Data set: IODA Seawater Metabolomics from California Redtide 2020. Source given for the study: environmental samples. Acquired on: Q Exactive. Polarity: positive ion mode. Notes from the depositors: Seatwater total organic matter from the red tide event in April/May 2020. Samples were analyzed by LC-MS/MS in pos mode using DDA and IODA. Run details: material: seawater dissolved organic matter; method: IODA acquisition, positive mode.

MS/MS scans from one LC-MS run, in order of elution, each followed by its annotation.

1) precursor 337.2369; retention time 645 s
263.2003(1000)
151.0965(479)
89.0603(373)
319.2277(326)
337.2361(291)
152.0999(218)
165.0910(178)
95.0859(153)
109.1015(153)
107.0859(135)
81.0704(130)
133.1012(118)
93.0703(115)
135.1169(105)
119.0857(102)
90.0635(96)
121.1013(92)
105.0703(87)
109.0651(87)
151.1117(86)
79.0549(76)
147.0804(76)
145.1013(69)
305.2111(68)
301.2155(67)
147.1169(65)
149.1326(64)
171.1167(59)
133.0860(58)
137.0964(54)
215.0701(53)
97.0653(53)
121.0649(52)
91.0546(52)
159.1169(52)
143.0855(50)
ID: Ion formula C20H33O4+; adduct and structure open.
Peak formulas, by exact mass: m/z 79.0549 C6H7+; m/z 81.0704 C6H9+; m/z 91.0546 C7H7+; m/z 93.0703 C7H9+; m/z 95.0859 C7H11+; m/z 97.0653 C6H9O+; m/z 105.0703 C8H9+; m/z 107.0859 C8H11+; m/z 109.0651 C7H9O+; m/z 109.1015 C8H13+; m/z 119.0857 C9H11+; m/z 121.0649 C8H9O+; m/z 121.1013 C9H13+; m/z 133.1012 C10H13+; m/z 135.1169 C10H15+; m/z 137.0964 C9H13O+; m/z 143.0855 C11H11+; m/z 145.1013 C11H13+; m/z 147.0804 C10H11O+; m/z 147.1169 C11H15+; m/z 149.1326 C11H17+; m/z 151.0965 C6H15O4+; m/z 151.1117 C10H15O+; m/z 159.1169 C12H15+; m/z 165.0910 C10H13O2+; m/z 171.1167 C13H15+; m/z 263.2003 C17H27O2+; m/z 301.2155 C20H29O2+; m/z 305.2111 C19H29O3+; m/z 319.2277 C20H31O3+; m/z 337.2361 C20H33O4+ (precursor)

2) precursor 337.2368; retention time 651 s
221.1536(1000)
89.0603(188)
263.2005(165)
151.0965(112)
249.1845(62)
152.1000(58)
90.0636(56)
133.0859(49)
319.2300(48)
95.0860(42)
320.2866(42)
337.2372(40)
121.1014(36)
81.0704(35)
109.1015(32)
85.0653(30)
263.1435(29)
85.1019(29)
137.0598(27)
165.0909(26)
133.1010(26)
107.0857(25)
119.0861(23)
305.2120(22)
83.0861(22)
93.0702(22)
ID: Ion formula C20H33O4+; adduct and structure open.
Peak formulas, by exact mass: m/z 95.0860 C7H11+; m/z 151.0965 C6H15O4+; m/z 221.1536 C14H21O2+; m/z 249.1845 C16H25O2+; m/z 263.2005 C17H27O2+; m/z 337.2372 C20H33O4+ (precursor)

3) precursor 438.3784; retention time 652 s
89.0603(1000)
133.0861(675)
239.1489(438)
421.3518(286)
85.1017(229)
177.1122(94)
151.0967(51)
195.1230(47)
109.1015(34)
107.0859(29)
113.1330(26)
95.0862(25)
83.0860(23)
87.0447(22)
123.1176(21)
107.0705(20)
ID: Likely formula C23H48O6 ([M+NH4]+, ion C23H52NO6+). Likely class: Organooxygen compounds.
Chance of each structure for C23H48O6 [M+NH4]+: 2-[2-[2-[2-(2-tridecoxyethoxy)ethoxy]ethoxy]ethoxy]ethanol, CCCCCCCCCCCCCOCCOCCOCCOCCOCCO 0.30; none of these 0.70
Peak formulas, by exact mass: m/z 85.1017 C6H13+; m/z 151.0967 C6H15O4+; m/z 195.1230 C8H19O5+; m/z 239.1489 C10H23O6+; m/z 421.3518 C23H49O6+
